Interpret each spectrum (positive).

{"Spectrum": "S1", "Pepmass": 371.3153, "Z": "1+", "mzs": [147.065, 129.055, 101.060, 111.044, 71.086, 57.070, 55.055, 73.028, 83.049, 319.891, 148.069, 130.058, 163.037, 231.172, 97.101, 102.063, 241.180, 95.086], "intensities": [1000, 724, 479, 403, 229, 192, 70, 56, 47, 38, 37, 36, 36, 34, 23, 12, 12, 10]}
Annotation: Level 2: Di(2-ethylhexyl) adipate | C22H42O4 | [M+H]+ | CCCCC(CC)COC(=O)CCCCC(=O)OCC(CC)CCCC. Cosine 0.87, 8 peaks. Eluted at 0.7 min.
Fragment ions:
- 241.180 C14H25O3+ (*C(=O)CCCCC(=O)OCC(CC)CCCC)
- 147.065 C6H11O4+
- 129.055 C6H9O3+
- 111.044 C6H7O2+
- 101.060 C5H9O2+
- 71.086 C5H11+
- 57.070 C4H9+ (*CCCC)
- 55.055 C4H7+

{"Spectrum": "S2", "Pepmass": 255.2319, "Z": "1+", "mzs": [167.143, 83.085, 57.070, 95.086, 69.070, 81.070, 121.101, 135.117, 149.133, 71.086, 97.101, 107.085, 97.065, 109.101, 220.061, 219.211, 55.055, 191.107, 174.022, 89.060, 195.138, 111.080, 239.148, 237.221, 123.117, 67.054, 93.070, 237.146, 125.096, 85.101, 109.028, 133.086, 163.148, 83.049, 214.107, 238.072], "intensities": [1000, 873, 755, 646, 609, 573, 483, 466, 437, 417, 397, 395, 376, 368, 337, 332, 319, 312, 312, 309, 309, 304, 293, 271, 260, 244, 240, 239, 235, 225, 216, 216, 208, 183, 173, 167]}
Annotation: The ion is C16H31O2+. Eluted at 0.8 min.
Fragment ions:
- 237.221 C16H29O+ loss of H2O
- 219.211 C16H27+ loss of 2 H2O
- 167.143 C11H19O+ loss of C5H12O
- 135.117 C10H15+
- 125.096 C8H13O+
- 123.117 C9H15+
- 111.080 C7H11O+
- 109.101 C8H13+
- 107.085 C8H11+
- 97.101 C7H13+
- 97.065 C6H9O+
- 95.086 C7H11+
- 93.070 C7H9+
- 85.101 C6H13+
- 83.085 C6H11+
- 83.049 C5H7O+
- 81.070 C6H9+
- 71.086 C5H11+
- 69.070 C5H9+
- 67.054 C5H7+
- 57.070 C4H9+
- 55.055 C4H7+

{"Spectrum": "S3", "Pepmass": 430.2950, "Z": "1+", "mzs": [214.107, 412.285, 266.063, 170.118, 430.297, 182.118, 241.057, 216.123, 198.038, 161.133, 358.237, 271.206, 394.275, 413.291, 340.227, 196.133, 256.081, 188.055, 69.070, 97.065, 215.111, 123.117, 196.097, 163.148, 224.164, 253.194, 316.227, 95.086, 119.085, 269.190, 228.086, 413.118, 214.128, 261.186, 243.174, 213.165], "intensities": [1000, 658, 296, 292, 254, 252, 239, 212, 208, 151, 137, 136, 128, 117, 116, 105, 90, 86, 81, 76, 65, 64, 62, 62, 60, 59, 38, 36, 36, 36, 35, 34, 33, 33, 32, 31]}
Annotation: [M+H]+ of C26H39NO4; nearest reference c1(C(=O)C2C3C(C)CC(C)CC3C=CC2C2(C)OC2C)c(O)c(C(C)CC)n(C)c1O, or a close isomer. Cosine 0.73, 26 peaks. Eluted at 0.7 min.
Fragment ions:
- 430.297 C26H40NO4+ precursor
- 412.285 C26H38NO3+ loss of H2O
- 394.275 C26H36NO2+ loss of 2 H2O
- 358.237 C22H32NO3+ loss of C4H8O
- 340.227 C22H30NO2+ loss of C4H10O2
- 316.227 C20H30NO2+
- 261.186 C17H25O2+
- 243.174 C17H23O+
- 224.164 C13H22NO2+
- 214.107 C10H16NO4+
- 213.165 C16H21+
- 196.133 C11H18NO2+
- 196.097 C10H14NO3+
- 182.118 C10H16NO2+
- 170.118 C9H16NO2+
- 163.148 C12H19+
- 161.133 C12H17+
- 119.085 C9H11+
- 97.065 C6H9O+
- 95.086 C7H11+
- 69.070 C5H9+

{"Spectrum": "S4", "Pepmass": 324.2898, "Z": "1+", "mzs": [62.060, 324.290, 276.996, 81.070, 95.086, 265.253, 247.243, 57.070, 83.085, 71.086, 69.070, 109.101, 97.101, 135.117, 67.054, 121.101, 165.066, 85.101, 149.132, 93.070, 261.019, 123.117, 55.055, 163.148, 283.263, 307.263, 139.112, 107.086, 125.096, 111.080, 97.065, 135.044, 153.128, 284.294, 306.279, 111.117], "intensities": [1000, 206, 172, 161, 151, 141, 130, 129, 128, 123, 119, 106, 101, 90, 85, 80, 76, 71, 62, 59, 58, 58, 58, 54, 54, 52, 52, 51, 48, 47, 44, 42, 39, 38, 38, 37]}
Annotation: Level 3: NAE 18:2 | C20H37NO2 | [M+H]+. Eluted at 0.8 min.
Fragment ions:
- 324.290 C20H38NO2+ precursor
- 307.263 C20H35O2+ loss of NH3
- 283.263 C18H35O2+ loss of C2H3N
- 265.253 C18H33O+ loss of C2H5NO
- 247.243 C18H31+ loss of C2H7NO2
- 163.148 C12H19+
- 149.132 C11H17+
- 139.112 C9H15O+
- 135.117 C10H15+
- 125.096 C8H13O+
- 123.117 C9H15+
- 111.080 C7H11O+
- 109.101 C8H13+
- 107.086 C8H11+
- 97.101 C7H13+
- 97.065 C6H9O+
- 95.086 C7H11+
- 93.070 C7H9+
- 85.101 C6H13+
- 83.085 C6H11+
- 81.070 C6H9+
- 71.086 C5H11+
- 69.070 C5H9+
- 67.054 C5H7+
- 62.060 C2H8NO+
- 57.070 C4H9+
- 55.055 C4H7+

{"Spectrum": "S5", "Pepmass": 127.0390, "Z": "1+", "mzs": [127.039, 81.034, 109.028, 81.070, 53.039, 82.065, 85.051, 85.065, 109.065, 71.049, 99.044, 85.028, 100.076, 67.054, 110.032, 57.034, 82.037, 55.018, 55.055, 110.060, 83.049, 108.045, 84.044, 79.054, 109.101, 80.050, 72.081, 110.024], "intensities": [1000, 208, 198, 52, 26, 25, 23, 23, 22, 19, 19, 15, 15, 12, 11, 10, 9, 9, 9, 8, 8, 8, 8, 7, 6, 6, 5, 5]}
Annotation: The ion is C6H7O3+. Eluted at 0.7 min.
Fragment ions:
- 127.039 C6H7O3+ precursor
- 109.028 C6H5O2+ loss of H2O
- 99.044 C5H7O2+ loss of CO
- 85.028 C4H5O2+ loss of C2H2O
- 81.034 C5H5O+ loss of CH2O2
- 71.049 C4H7O+ loss of C2O2
- 57.034 C3H5O+ loss of C3H2O2
- 55.055 C4H7+ loss of C2O3
- 55.018 C3H3O+ loss of C3H4O2
- 53.039 C4H5+ loss of C2H2O3

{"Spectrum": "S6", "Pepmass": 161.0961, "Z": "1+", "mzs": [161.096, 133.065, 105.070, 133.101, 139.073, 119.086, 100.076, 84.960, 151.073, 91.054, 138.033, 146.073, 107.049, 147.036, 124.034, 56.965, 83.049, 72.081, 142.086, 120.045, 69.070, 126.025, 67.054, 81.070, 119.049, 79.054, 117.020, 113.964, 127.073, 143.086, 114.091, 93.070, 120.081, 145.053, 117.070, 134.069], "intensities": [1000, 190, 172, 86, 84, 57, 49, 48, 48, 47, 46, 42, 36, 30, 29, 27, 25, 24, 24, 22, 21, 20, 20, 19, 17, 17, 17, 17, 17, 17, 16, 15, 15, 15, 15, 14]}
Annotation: The ion is C11H13O+. Eluted at 0.7 min.
Fragment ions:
- 161.096 C11H13O+ precursor
- 146.073 C10H10O+•
- 143.086 C11H11+ loss of H2O
- 133.101 C10H13+ loss of CO
- 133.065 C9H9O+ loss of C2H4
- 119.086 C9H11+ loss of C2H2O
- 119.049 C8H7O+ loss of C3H6
- 117.070 C9H9+ loss of C2H4O
- 107.049 C7H7O+ loss of C4H6
- 105.070 C8H9+ loss of C3H4O
- 93.070 C7H9+ loss of C4H4O
- 91.054 C7H7+ loss of C4H6O
- 83.049 C5H7O+ loss of C6H6
- 81.070 C6H9+ loss of C5H4O
- 79.054 C6H7+ loss of C5H6O
- 69.070 C5H9+ loss of C6H4O
- 67.054 C5H7+ loss of C6H6O

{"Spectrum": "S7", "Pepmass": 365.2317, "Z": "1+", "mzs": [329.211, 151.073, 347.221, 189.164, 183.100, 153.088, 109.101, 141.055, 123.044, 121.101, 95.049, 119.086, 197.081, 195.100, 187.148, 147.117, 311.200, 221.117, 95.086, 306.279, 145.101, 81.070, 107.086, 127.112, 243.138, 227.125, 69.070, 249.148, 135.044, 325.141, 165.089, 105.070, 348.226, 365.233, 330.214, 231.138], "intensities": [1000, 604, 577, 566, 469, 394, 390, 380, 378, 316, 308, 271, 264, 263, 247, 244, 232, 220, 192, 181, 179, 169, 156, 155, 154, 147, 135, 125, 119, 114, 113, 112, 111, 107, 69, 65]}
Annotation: Ion C21H33O5+, likely [M+H]+ of C21H32O5; structure open. Eluted at 0.7 min.
Fragment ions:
- 365.233 C21H33O5+ precursor
- 347.221 C21H31O4+ loss of H2O
- 329.211 C21H29O3+ loss of 2 H2O
- 311.200 C21H27O2+ loss of 3 H2O
- 249.148 C15H21O3+
- 231.138 C15H19O2+
- 221.117 C13H17O3+
- 197.081 C10H13O4+
- 189.164 C14H21+
- 187.148 C14H19+
- 147.117 C11H15+
- 145.101 C11H13+
- 141.055 C7H9O3+
- 135.044 C8H7O2+
- 127.112 C8H15O+
- 123.044 C7H7O2+
- 119.086 C9H11+
- 109.101 C8H13+
- 107.086 C8H11+
- 105.070 C8H9+
- 95.086 C7H11+
- 95.049 C6H7O+
- 81.070 C6H9+
- 69.070 C5H9+

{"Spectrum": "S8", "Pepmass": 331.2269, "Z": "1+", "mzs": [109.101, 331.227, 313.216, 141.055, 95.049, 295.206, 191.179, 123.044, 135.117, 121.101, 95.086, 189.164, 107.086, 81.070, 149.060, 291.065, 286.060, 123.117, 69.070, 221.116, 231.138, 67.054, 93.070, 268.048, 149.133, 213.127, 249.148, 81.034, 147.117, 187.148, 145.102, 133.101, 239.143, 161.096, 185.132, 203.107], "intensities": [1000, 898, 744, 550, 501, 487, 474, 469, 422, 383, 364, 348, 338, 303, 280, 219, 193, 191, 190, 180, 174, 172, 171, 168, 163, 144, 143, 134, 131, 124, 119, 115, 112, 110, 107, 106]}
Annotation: The ion is C21H31O3+. Eluted at 0.7 min.
Fragment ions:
- 331.227 C21H31O3+ precursor
- 313.216 C21H29O2+ loss of H2O
- 295.206 C21H27O+ loss of 2 H2O
- 249.148 C15H21O3+ loss of C6H10
- 231.138 C15H19O2+
- 221.116 C13H17O3+
- 213.127 C15H17O+
- 203.107 C13H15O2+
- 191.179 C14H23+
- 189.164 C14H21+
- 187.148 C14H19+
- 185.132 C14H17+
- 161.096 C11H13O+
- 149.133 C11H17+
- 149.060 C9H9O2+
- 147.117 C11H15+
- 145.102 C11H13+
- 141.055 C7H9O3+
- 135.117 C10H15+
- 133.101 C10H13+
- 123.117 C9H15+
- 123.044 C7H7O2+
- 109.101 C8H13+
- 107.086 C8H11+
- 95.086 C7H11+
- 95.049 C6H7O+
- 93.070 C7H9+
- 81.070 C6H9+
- 81.034 C5H5O+
- 69.070 C5H9+
- 67.054 C5H7+

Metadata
Source: Alternaria
Acquired on: Q Exactive
Extract: ethyl acetate
Method: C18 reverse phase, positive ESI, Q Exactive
Time: 3 weeks
Material: fungal culture extract
Study: Chemical and Genetic Fungal Diversity
MassIVE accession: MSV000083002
